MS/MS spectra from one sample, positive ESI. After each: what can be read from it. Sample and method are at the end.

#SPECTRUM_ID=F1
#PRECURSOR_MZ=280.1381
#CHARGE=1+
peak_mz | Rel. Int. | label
72.0807 | 50 | C4H10N+
84.0801 | 76 | C5H10N+
87.0308 | 45 | 
97.0273 | 53 | C5H5O2+
102.0913 | 54 | C5H12NO+
112.0388 | 59 | 
114.0906 | 98 | C6H12NO+
127.0368 | 73 | 
130.0854 | 118 | C6H12NO2+
143.0568 | 87 | 
150.0892 | 64 | C9H12NO+
154.0854 | 62 | C8H12NO2+
156.1006 | 70 | C8H14NO2+
161.0674 | 174 | 
180.1008 | 50 | 
198.1114 | 341 | C10H16NO3+ (CH6O4 lost)
214.1048 | 52 | 
216.1219 | 1000 | C10H18NO4+ (CH2O2 + H2O lost)
217.1257 | 88 | 
242.1019 | 46 | 
244.1167 | 403 | C11H18NO5+ (2 H2O lost)
262.1276 | 271 | C11H20NO6+ (H2O lost)
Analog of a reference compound (CC(C)(C)C(N)C(=O)OCC(=O)C(O)C(O)C(O)CO); mass difference -14.0157, -CH2. 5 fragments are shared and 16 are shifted. Formula C11H21NO7, [M+H]+. The scaffold is a hypothesis. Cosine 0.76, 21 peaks. Retention 0.3 min.

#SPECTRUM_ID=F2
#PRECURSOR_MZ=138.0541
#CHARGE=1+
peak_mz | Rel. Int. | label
65.0383 | 62 | C5H5+ (C2H3NO2 lost)
92.0485 | 257 | C6H6N+ (CH2O2 lost)
93.0560 | 160 | C6H7N+•
94.0643 | 442 | C6H8N+ (CO2 lost)
96.0436 | 112 | C5H6NO+ (C2H2O lost)
109.0341 | 55 | 
109.0497 | 65 | 
110.0583 | 184 | C6H8NO+ (CO lost)
119.0332 | 172 | 
122.0580 | 106 | 
136.0573 | 201 | 
138.0529 | 1000 | C7H8NO2+ precursor
Composition C7H8NO2+; not identified further. Retention 0.3 min.

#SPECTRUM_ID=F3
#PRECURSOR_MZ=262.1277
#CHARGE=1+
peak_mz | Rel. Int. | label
84.0439 | 120 | C4H6NO+
84.0802 | 140 | C5H10N+
87.0308 | 94 | 
97.0268 | 114 | C5H5O2+
112.0379 | 84 | C5H6NO2+
114.0916 | 124 | C6H12NO+
126.0911 | 116 | C7H12NO+
127.0375 | 99 | C6H7O3+
130.0490 | 249 | C5H8NO3+
130.0861 | 80 | C6H12NO2+
143.0567 | 110 | 
150.0922 | 105 | 
154.0853 | 128 | C8H12NO2+
156.1013 | 123 | C8H14NO2+
161.0684 | 264 | 
180.1007 | 88 | C10H14NO2+ (CH6O4 lost)
198.1111 | 297 | C10H16NO3+ (CH2O2 + H2O lost)
200.1273 | 103 | C10H18NO3+ (CH2O3 lost)
216.1221 | 1000 | C10H18NO4+ (CH2O2 lost)
217.1261 | 80 | 
244.1173 | 344 | C11H18NO5+ (H2O lost)
262.1263 | 111 | C11H20NO6+ precursor
Composition C11H20NO6+; not identified further. May be an in-source fragment of F1. Retention 0.3 min.

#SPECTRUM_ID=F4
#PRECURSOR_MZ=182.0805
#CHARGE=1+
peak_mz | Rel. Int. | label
91.0539 | 178 | C7H7+ (C2H5NO3 lost)
94.0647 | 58 | C6H8N+ (C3H4O3 lost)
95.0481 | 95 | C6H7O+ (C3H5NO2 lost)
105.0440 | 47 | 
107.0480 | 52 | C7H7O+ (C2H5NO2 lost)
108.0815 | 52 | 
110.0591 | 1000 | C6H8NO+ (C3H4O2 lost)
111.0610 | 63 | 
119.0493 | 152 | C8H7O+ (CH5NO2 lost)
120.0470 | 45 | 
121.0754 | 51 | 
122.0591 | 252 | C7H8NO+ (C2H4O2 lost)
123.0434 | 123 | C7H7O2+ (C2H5NO lost)
123.0666 | 237 | C7H9NO+•
136.0744 | 583 | C8H10NO+ (CH2O2 lost)
137.0800 | 73 | 
138.0550 | 70 | C7H8NO2+ (C2H4O lost)
146.0578 | 72 | 
148.0737 | 57 | 
164.0701 | 176 | C9H10NO2+ (H2O lost)
180.1017 | 152 | 
182.0810 | 936 | C9H12NO3+ precursor
Composition C9H12NO3+; not identified further. Retention 0.4 min.

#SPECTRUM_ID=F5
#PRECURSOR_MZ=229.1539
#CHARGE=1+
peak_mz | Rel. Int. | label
70.0651 | 104 | C4H8N+
96.0801 | 54 | C6H10N+
114.0538 | 98 | C5H8NO2+
114.0905 | 54 | C6H12NO+
123.0432 | 46 | C7H7O2+
124.0748 | 54 | C7H10NO+
133.0756 | 58 | C8H9N2+ (C3H12O3 lost)
142.0852 | 1000 | C7H12NO2+ (C4H9NO lost)
143.0876 | 54 | 
147.0914 | 79 | C9H11N2+ (C2H10O3 lost)
167.0697 | 245 | 
175.0867 | 64 | 
229.1540 | 927 | C11H21N2O3+ precursor
Composition C11H21N2O3+; not identified further. Retention 0.4 min.
Ranked candidates: Tmap, CC(C(=O)N1CCCC1C(=O)[O-])[N+](C)(C)C as [M]+ 30%; C[N+](C)(C)CCC(=O)N1CCCC1C(=O)O as [M]+ (in silico) 3%; none of these 67%

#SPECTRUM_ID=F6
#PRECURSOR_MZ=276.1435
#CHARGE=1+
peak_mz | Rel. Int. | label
86.0966 | 128 | C5H12N+
87.0317 | 135 | 
88.0390 | 80 | C3H6NO2+
97.0277 | 153 | C5H5O2+
98.0964 | 68 | C6H12N+
112.0383 | 125 | C5H6NO2+
114.0534 | 68 | C5H8NO2+
127.0382 | 92 | C6H7O3+
128.1059 | 162 | C7H14NO+
143.0565 | 99 | 
145.0721 | 82 | 
156.0651 | 58 | C7H10NO3+
161.0665 | 221 | 
164.1064 | 80 | C10H14NO+
168.1015 | 67 | C9H14NO2+
170.1176 | 83 | C9H16NO2+
212.1271 | 338 | C11H18NO3+ (CH2O2 + H2O lost)
214.1410 | 86 | C11H20NO3+ (CH2O3 lost)
230.1379 | 1000 | C11H20NO4+ (CH2O2 lost)
231.1423 | 108 | 
258.1328 | 261 | C12H20NO5+ (H2O lost)
276.1454 | 85 | C12H22NO6+ precursor
Composition C12H22NO6+; not identified further. Retention 0.4 min.

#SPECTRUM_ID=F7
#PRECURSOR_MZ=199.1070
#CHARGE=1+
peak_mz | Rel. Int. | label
81.0337 | 56 | C5H5O+
107.0600 | 146 | C6H7N2+ (C3H8O3 lost)
108.0671 | 374 | C6H8N2+•
109.0748 | 836 | C6H9N2+ (C3H6O3 lost)
110.0797 | 77 | 
111.0553 | 78 | C5H7N2O+ (C4H8O2 lost)
118.0654 | 52 | C8H8N+ (CH7NO3 lost)
120.0684 | 55 | 
121.0753 | 853 | C7H9N2+ (C2H6O3 lost)
122.0801 | 100 | 
125.0700 | 225 | C6H9N2O+ (C3H6O2 lost)
133.0752 | 703 | C8H9N2+ (CH6O3 lost)
134.0801 | 127 | 
135.0907 | 1000 | C8H11N2+ (CH2O2 + H2O lost)
136.0947 | 57 | 
137.0672 | 237 | 
145.0748 | 205 | C9H9N2+ (3 H2O lost)
151.0860 | 93 | C8H11N2O+ (CH4O2 lost)
163.0856 | 584 | C9H11N2O+ (2 H2O lost)
164.0894 | 50 | 
181.0961 | 112 | C9H13N2O2+ (H2O lost)
199.1091 | 125 | 
C9H15N2O3+; most likely C9H14N2O3 as [M+H]+. No structure assigned. Retention 0.5 min.
Ranked candidates for C9H14N2O3 [M+H]+: 2-Methyl-3-(2',3',4'-trihydroxybutyl)pyrazine, Cc1nccnc1CC(O)C(O)CO 36%; 4-(6-methylpyrazin-2-yl)butane-1,2,3-triol, Cc1cncc(CC(O)C(O)CO)n1 17%; none of these 47%

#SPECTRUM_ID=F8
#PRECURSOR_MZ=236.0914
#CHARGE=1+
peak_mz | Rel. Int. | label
103.0526 | 84 | C8H7+
105.0680 | 107 | 
107.0451 | 131 | 
117.0661 | 86 | 
132.0809 | 144 | C9H10N+
143.0744 | 141 | 
144.0783 | 281 | 
145.0837 | 123 | 
146.0962 | 272 | C10H12N+ (C2H2O4 lost)
147.0659 | 90 | 
148.0693 | 127 | 
158.0597 | 232 | C10H8NO+ (C2H6O3 lost)
160.0743 | 107 | C10H10NO+ (C2H4O3 lost)
170.0617 | 92 | 
172.0744 | 1000 | C11H10NO+ (CH2O2 + H2O lost)
176.0673 | 143 | 
190.0871 | 226 | 
192.1005 | 119 | C11H14NO2+ (CO2 lost)
200.0692 | 957 | C12H10NO2+ (2 H2O lost)
217.0972 | 94 | 
218.0792 | 133 | C12H12NO3+ (H2O lost)
220.0964 | 83 | 
C12H14NO4+; most likely C12H13NO4 as [M+H]+. No structure assigned. Retention 0.6 min.
Ranked candidates for C12H13NO4 [M+H]+: O=C1C=C2C3C4ON5C3CCC5C2(CC4O)O1 45%; O=C1C=C2C=CC(O)CC2(C2CCC=[N+]2[O-])O1 14%; none of these 41%

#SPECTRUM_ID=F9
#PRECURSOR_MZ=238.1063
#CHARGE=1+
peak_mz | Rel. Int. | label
91.0527 | 53 | C7H7+
103.0539 | 109 | C8H7+
105.0687 | 98 | C8H9+
107.0494 | 50 | C7H7O+
117.0548 | 70 | C5H9O3+
120.0803 | 59 | C8H10N+
130.0639 | 158 | C9H8N+
131.0682 | 53 | 
132.0798 | 1000 | C9H10N+
133.0830 | 89 | 
136.0734 | 42 | 
146.0590 | 58 | C9H8NO+ (C3H8O3 lost)
146.0947 | 64 | C10H12N+ (C2H4O4 lost)
150.0538 | 77 | C8H8NO2+ (C4H8O2 lost)
150.0898 | 70 | C9H12NO+ (C3H4O3 lost)
164.0690 | 57 | C9H10NO2+ (C3H6O2 lost)
172.0757 | 97 | C11H10NO+ (CH6O3 lost)
174.0923 | 71 | 
178.0838 | 76 | 
190.0856 | 44 | C11H12NO2+ (CH4O2 lost)
192.1003 | 104 | C11H14NO2+ (CH2O2 lost)
238.1036 | 62 | C12H16NO4+ precursor
C12H16NO4+; most likely C12H15NO4 as [M+H]+. No structure assigned. Retention 0.6 min.
Ranked candidates for C12H15NO4 [M+H]+: 2-(2-carboxyethylamino)-3-phenylpropanoic acid, O=C(O)CCNC(Cc1ccccc1)C(=O)O (in silico) 14%; 2-(2-phenylethylamino)butanedioic acid, O=C(O)CC(NCCc1ccccc1)C(=O)O 4%; none of these 82%

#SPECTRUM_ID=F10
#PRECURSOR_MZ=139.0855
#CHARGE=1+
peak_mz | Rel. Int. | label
80.0472 | 54 | 
93.0433 | 81 | C5H5N2+ (C2H6O lost)
94.0646 | 58 | C6H8N+ (CH3NO lost)
95.0588 | 61 | C5H7N2+ (C2H4O lost)
96.0660 | 66 | 
107.0600 | 302 | C6H7N2+ (CH4O lost)
108.0665 | 737 | C6H8N2+•
109.0750 | 498 | C6H9N2+ (CH2O lost)
110.0806 | 42 | 
111.0547 | 114 | C5H7N2O+ (C2H4 lost)
121.0741 | 1000 | C7H9N2+ (H2O lost)
139.0833 | 99 | 
C7H11N2O+; most likely C7H10N2O as [M+H]+. No structure assigned. Retention 0.7 min.
Ranked candidates for C7H10N2O [M+H]+: 2-(3-methylpyrazin-2-yl)ethanol, Cc1nccnc1CCO 15%; none of these 85%

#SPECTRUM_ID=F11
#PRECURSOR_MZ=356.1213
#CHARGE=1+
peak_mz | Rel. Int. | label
127.0384 | 41 | C6H7O3+
177.0554 | 42 | 
178.0718 | 1000 | C7H8N5O+
179.0734 | 115 | 
191.0716 | 51 | 
192.0669 | 46 | 
224.0762 | 592 | C8H10N5O3+
225.0807 | 74 | 
354.1581 | 58 | 
C13H18N5O7+; most likely C13H17N5O7 as [M+H]+. No structure assigned. Retention 0.7 min.
Ranked candidates for C13H17N5O7 [M+H]+: CC(Nc1nc(O)c2ncn(C3OC(CO)C(O)C3O)c2n1)C(=O)O 41%; CC(C(=O)O)C12N=CN(C3OC(CO)C(O)C3O)C1=NC(=N)NC2=O 4%; none of these 55%

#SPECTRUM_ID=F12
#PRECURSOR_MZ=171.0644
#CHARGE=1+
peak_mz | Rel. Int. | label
68.0264 | 46 | 
79.0175 | 94 | C5H3O+ (C3H8O3 lost)
83.0479 | 72 | C5H7O+ (C3H4O3 lost)
96.0196 | 113 | C5H4O2+•
97.0305 | 49 | 
110.0350 | 57 | 
111.0424 | 1000 | C6H7O2+ (C2H4O2 lost)
113.0231 | 167 | C5H5O3+ (C3H6O lost)
125.0221 | 62 | C6H5O3+ (C2H6O lost)
125.0583 | 44 | C7H9O2+ (CH2O2 lost)
139.0377 | 97 | C7H7O3+ (CH4O lost)
140.0447 | 55 | 
141.0163 | 51 | C6H5O4+ (C2H6 lost)
Composition C8H11O4+; not identified further. May be an in-source fragment. Retention 0.8 min.

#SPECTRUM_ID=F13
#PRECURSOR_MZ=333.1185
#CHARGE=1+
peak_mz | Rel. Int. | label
111.0428 | 381 | C6H7O2+
139.0380 | 353 | C7H7O3+
171.0643 | 1000 | C8H11O4+
172.0684 | 71 | 
C14H21O9+; most likely C14H20O9 as [M+H]+. No structure assigned. Retention 0.8 min.
Ranked candidates for C14H20O9 [M+H]+: Koaburaside, COc1cc(OC2OC(CO)C(O)C(O)C2O)cc(OC)c1O 23%; Leonuriside A, COc1cc(O)cc(OC)c1OC1OC(CO)C(O)C(O)C1O 7%; COc1ccc(O)c(OC2OC(CO)C(O)C(O)C2O)c1OC 3%; COc1cc(OC2OC(CO)C(O)C(O)C2O)cc(O)c1OC 3%; none of these 64%

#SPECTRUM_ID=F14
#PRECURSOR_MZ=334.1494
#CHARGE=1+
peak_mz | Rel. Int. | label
85.0280 | 48 | C4H5O2+
123.0422 | 225 | C7H7O2+
124.0504 | 89 | 
137.0585 | 113 | C8H9O2+
140.0460 | 48 | 
155.0694 | 1000 | C8H11O3+
156.0717 | 68 | 
167.0689 | 73 | C9H11O3+
C14H24NO8+; most likely C14H20O8 as [M+NH4]+. No structure assigned. Retention 1.2 min.

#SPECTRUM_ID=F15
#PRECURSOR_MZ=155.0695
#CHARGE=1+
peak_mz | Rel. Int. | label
81.0326 | 141 | C5H5O+ (C3H6O2 lost)
94.0406 | 189 | C6H6O+•
95.0482 | 492 | C6H7O+ (C2H4O2 lost)
96.0520 | 46 | 
97.0285 | 258 | C5H5O2+ (C3H6O lost)
108.0199 | 62 | 
109.0274 | 884 | C6H5O2+ (C2H6O lost)
110.0340 | 91 | 
111.0441 | 98 | C6H7O2+ (C2H4O lost)
112.0523 | 80 | 
122.0829 | 74 | 
123.0432 | 314 | C7H7O2+ (CH4O lost)
123.0919 | 45 | 
124.0505 | 1000 | C7H8O2+•
125.0225 | 155 | C6H5O3+ (C2H6 lost)
135.0914 | 41 | 
140.0460 | 145 | C7H8O3+•
155.0698 | 104 | C8H11O3+ precursor
Composition C8H11O3+; not identified further. Co-elutes with F14, which gives this ion as a fragment: possibly formed in the source. Retention 1.2 min.

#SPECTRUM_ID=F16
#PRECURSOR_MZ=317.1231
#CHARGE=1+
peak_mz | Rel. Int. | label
85.0273 | 48 | C4H5O2+
95.0485 | 51 | C6H7O+
123.0439 | 325 | C7H7O2+
124.0502 | 104 | 
140.0457 | 110 | C7H8O3+•
155.0700 | 1000 | C8H11O3+
156.0720 | 78 | 
179.0661 | 44 | 
191.0734 | 76 | 
193.0855 | 42 | 
200.0932 | 41 | 
315.1627 | 50 | 
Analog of 2-(3-hydroxy-5-methoxyphenoxy)-6-(hydroxymethyl)oxane-3,4,5-triol (COc1cc(O)cc(OC2OC(CO)C(O)C(O)C2O)c1); mass difference +14.0157, +CH2. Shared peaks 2, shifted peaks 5. Likely C14H20O8, observed as [M+H]+. The scaffold is a hypothesis. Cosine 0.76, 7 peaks. Retention 1.2 min.

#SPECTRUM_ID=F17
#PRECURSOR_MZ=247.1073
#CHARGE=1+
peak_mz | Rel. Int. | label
118.0638 | 65 | C8H8N+
128.0612 | 66 | 
129.0696 | 347 | C10H9+
130.0620 | 64 | 
131.0727 | 60 | 
132.0773 | 101 | 
142.0633 | 66 | C10H8N+
144.0791 | 199 | C10H10N+
145.0870 | 62 | 
146.0580 | 81 | C9H8NO+
155.0669 | 80 | 
156.0796 | 1000 | C11H10N+ (C2H5NO3 lost)
157.0837 | 112 | 
160.0653 | 84 | 
170.0601 | 114 | C11H8NO+ (C2H7NO2 lost)
172.0751 | 48 | C11H10NO+ (C2H5NO2 lost)
174.0874 | 53 | 
184.0774 | 61 | 
188.0734 | 79 | 
202.0829 | 83 | 
230.0803 | 83 | C13H12NO3+ (NH3 lost)
245.1312 | 53 | 
C13H15N2O3+; most likely C13H14N2O3 as [M+H]+. No structure assigned. Retention 1.5 min.
Ranked candidates for C13H14N2O3 [M+H]+: O=C(O)C1Cc2c([nH]c3ccccc23)C(CO)N1 38%; 3-(2-acetyl-1H-indol-3-yl)-2-aminopropanoic acid, CC(=O)c1[nH]c2ccccc2c1CC(N)C(=O)O 4%; 3-(3-acetylindol-3-yl)-2-aminopropanoic acid, CC(=O)C1(CC(N)C(=O)O)C=Nc2ccccc21 3%; none of these 55%

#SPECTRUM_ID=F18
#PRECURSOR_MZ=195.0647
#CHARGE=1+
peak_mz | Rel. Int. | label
95.0500 | 61 | 
107.0449 | 52 | 
121.0273 | 1000 | C7H5O2+ (C3H6O2 lost)
121.0641 | 70 | C8H9O+ (C2H2O3 lost)
122.0311 | 64 | 
131.0488 | 44 | C9H7O+ (CH2O2 + H2O lost)
135.0459 | 48 | 
138.0638 | 121 | 
149.0598 | 79 | C9H9O2+ (CH2O2 lost)
177.0529 | 121 | C10H9O3+ (H2O lost)
C10H11O4+; most likely C10H10O4 as [M+H]+. No structure assigned. Retention 1.5 min.

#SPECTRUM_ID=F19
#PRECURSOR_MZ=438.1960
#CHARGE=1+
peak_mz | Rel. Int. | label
95.0496 | 75 | C6H7O+
101.0210 | 58 | 
154.0645 | 51 | C11H8N+
167.0693 | 66 | C9H11O3+
177.0554 | 281 | C13H7N+•
181.0851 | 1000 | C10H13O3+
182.0895 | 100 | 
191.0722 | 66 | 
192.0777 | 516 | C11H12O3+•
193.0795 | 107 | 
195.0635 | 248 | C10H11O4+
195.0989 | 89 | C11H15O3+
223.0966 | 468 | C12H15O4+
224.0990 | 104 | 
225.1085 | 72 | 
226.0830 | 113 | C11H14O5+•
230.1007 | 92 | C10H16NO5+
235.0564 | 138 | 
241.1053 | 625 | C12H17O5+
242.1114 | 121 | 
278.1088 | 50 | 
438.1988 | 60 | C18H32NO11+ precursor
Composition C18H32NO11+; not identified further. Retention 1.5 min.

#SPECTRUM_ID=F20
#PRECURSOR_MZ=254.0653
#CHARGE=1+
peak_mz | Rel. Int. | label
94.0298 | 74 | 
97.0291 | 54 | C5H5O2+
112.0385 | 507 | C5H6NO2+
122.0219 | 290 | C6H4NO2+
130.0594 | 47 | 
134.0597 | 113 | C8H8NO+
140.0324 | 1000 | C6H6NO3+
141.0373 | 72 | 
146.0601 | 159 | C9H8NO+
148.0367 | 168 | 
148.0736 | 55 | C9H10NO+
149.0496 | 48 | 
162.0547 | 490 | C9H8NO2+ (C2H4O4 lost)
164.0715 | 76 | 
176.0338 | 619 | C9H6NO3+ (C2H6O3 lost)
176.0686 | 114 | C10H10NO2+ (CH2O4 lost)
177.0366 | 46 | 
190.0490 | 771 | C10H8NO3+ (CH2O2 + H2O lost)
191.0514 | 58 | 
194.0444 | 96 | C9H8NO4+ (C2H4O2 lost)
208.0586 | 549 | C10H10NO4+ (CH2O2 lost)
236.0523 | 108 | C11H10NO5+ (H2O lost)
C11H12NO6+; most likely C11H11NO6 as [M+H]+. No structure assigned. Retention 1.8 min.

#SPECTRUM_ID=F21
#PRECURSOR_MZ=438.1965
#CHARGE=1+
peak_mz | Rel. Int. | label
151.0740 | 231 | C9H11O2+
152.0778 | 48 | 
161.0576 | 66 | C10H9O2+
164.0830 | 84 | 
179.0695 | 362 | C10H11O3+
180.0771 | 108 | C10H12O3+•
181.0847 | 663 | C10H13O3+
182.0891 | 78 | 
192.0783 | 865 | C14H10N+
193.0813 | 162 | 
195.1004 | 127 | C11H15O3+
196.0716 | 296 | C10H12O4+•
196.1046 | 67 | 
197.0769 | 117 | 
208.0705 | 57 | 
211.0958 | 561 | C11H15O4+
223.0955 | 1000 | C12H15O4+
224.1017 | 145 | 
226.0797 | 84 | 
241.1068 | 331 | C12H17O5+
242.1083 | 120 | 
435.1761 | 78 | 
Composition C18H32NO11+; not identified further. Retention 2.0 min.

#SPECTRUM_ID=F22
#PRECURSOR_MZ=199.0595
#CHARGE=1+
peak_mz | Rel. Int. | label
95.0482 | 110 | C6H7O+
97.0277 | 115 | C5H5O2+
105.0439 | 90 | 
111.0431 | 56 | C6H7O2+ (C3H4O3 lost)
121.0315 | 52 | 
125.0222 | 530 | C6H5O3+ (C3H6O2 lost)
137.0217 | 57 | C7H5O3+ (C2H6O2 lost)
139.0406 | 41 | 
140.0457 | 1000 | C7H8O3+•
C9H10O5, [M+H]+: Syringic acid or an isomer (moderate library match). COc1cc(C(=O)O)cc(OC)c1O. Retention 2.7 min.

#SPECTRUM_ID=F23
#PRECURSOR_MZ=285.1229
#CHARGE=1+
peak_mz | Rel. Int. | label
129.0688 | 29 | C10H9+
144.0573 | 31 | 
159.0779 | 45 | 
161.0596 | 29 | C10H9O2+
167.0691 | 32 | C9H11O3+
178.0608 | 23 | 
181.0767 | 31 | 
182.0796 | 40 | C9H12NO3+
187.0736 | 33 | C12H11O2+ (C4H6N2O lost)
192.0766 | 23 | 
193.0825 | 34 | 
195.0907 | 162 | C13H11N2+ (C3H6O3 lost)
196.0940 | 42 | 
201.0533 | 45 | C12H9O3+ (C4H8N2 lost)
206.0833 | 62 | C14H10N2+•
207.0903 | 33 | C14H11N2+ (C2H6O3 lost)
221.1064 | 67 | C15H13N2+ (CH2O2 + H2O lost)
223.0884 | 57 | 
249.0988 | 34 | 
267.1118 | 326 | C16H15N2O2+ (H2O lost)
268.1149 | 36 | 
285.1229 | 1000 | C16H17N2O3+ precursor
C16H17N2O3+; most likely C16H16N2O3 as [M+H]+. No structure assigned. Retention 3.0 min.
Ranked candidates for C16H16N2O3 [M+H]+: 5-(9H-pyrido[3,4-b]indol-1-yl)pent-4-ene-1,2,3-triol, OCC(O)C(O)C=Cc1nccc2c1[nH]c1ccccc12 42%; 4-benzo[g]quinoxalin-3-ylbutane-1,2,3-triol, OCC(O)C(O)Cc1cnc2cc3ccccc3cc2n1 10%; CC(O)C(=O)CC(O)c1nccc2c1[nH]c1ccccc12 (in silico) 3%; none of these 45%

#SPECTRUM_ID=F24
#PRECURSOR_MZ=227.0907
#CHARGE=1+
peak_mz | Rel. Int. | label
110.0349 | 65 | 
125.0231 | 50 | C6H5O3+
125.0576 | 59 | 
138.0304 | 91 | 
140.0461 | 360 | C7H8O3+•
153.0538 | 205 | C8H9O3+ (C3H6O2 lost)
167.0695 | 165 | C9H11O3+ (C2H4O2 lost)
171.0648 | 113 | C8H11O4+ (C3H4O lost)
181.0489 | 1000 | C9H9O4+ (C2H6O lost)
182.0514 | 84 | 
C11H15O5+; most likely C11H14O5 as [M+H]+. No structure assigned. Class: Organooxygen compounds. Retention 3.0 min.
Ranked candidates for C11H14O5 [M+H]+: COc1cc(C(=O)CCO)cc(OC)c1O 49%; 3-hydroxy-1-(3-hydroxy-4,5-dimethoxyphenyl)propan-1-one, COc1cc(C(=O)CCO)cc(O)c1OC 4%; none of these 47%

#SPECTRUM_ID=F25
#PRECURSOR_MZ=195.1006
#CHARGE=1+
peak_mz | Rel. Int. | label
91.0529 | 171 | C7H7+
95.0491 | 125 | C6H7O+
103.0532 | 383 | C8H7+ (C3H8O3 lost)
105.0444 | 209 | 
105.0702 | 188 | C8H9+ (C3H6O3 lost)
107.0488 | 1000 | C7H7O+ (C4H8O2 lost)
115.0540 | 297 | C9H7+ (C2H8O3 lost)
120.0549 | 119 | 
122.0354 | 128 | C7H6O2+•
123.0425 | 183 | C7H7O2+ (C4H8O lost)
133.0654 | 80 | 
135.0424 | 107 | C8H7O2+ (C3H8O lost)
135.0790 | 168 | C9H11O+ (C2H4O2 lost)
137.0589 | 223 | C8H9O2+ (C3H6O lost)
138.0650 | 373 | 
139.0385 | 163 | C7H7O3+ (C4H8 lost)
147.0429 | 366 | C9H7O2+ (C2H8O lost)
151.0383 | 103 | C8H7O3+ (C3H8 lost)
154.0621 | 109 | C8H10O3+•
165.0536 | 144 | C9H9O3+ (C2H6 lost)
167.0699 | 398 | C9H11O3+ (C2H4 lost)
180.0780 | 153 | C10H12O3+•
Composition C11H15O3+; not identified further. Retention 3.1 min.
Ranked candidates for C11H14O3 [M+H]+: 2,6-Dimethoxy-4-(1-propenyl)phenol, CC=Cc1cc(OC)c(O)c(OC)c1 21%; 3,5-dimethoxy-4-[(E)-prop-1-enyl]phenol, CC=Cc1c(OC)cc(O)cc1OC 6%; 2,5-dimethoxy-4-prop-1-enylphenol, CC=Cc1cc(OC)c(O)cc1OC (in silico) 4%; 2,3-dimethoxy-5-[(E)-prop-1-enyl]phenol, CC=Cc1cc(O)c(OC)c(OC)c1 4%; none of these 65%

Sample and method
Source given for the study: food metagenome
Mass spectrometer: maXis
Preparation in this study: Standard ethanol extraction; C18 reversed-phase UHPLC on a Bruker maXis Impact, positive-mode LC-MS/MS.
Study design: Untargeted metabolomics of diverse complex food samples, including condiments, sauces, spices and sweeteners, extracted with ethanol. The study is a survey of food chemistry with no designed group comparison.
Method: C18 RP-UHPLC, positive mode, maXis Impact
Material: 19 Molasses
Extract: ethanol
Title: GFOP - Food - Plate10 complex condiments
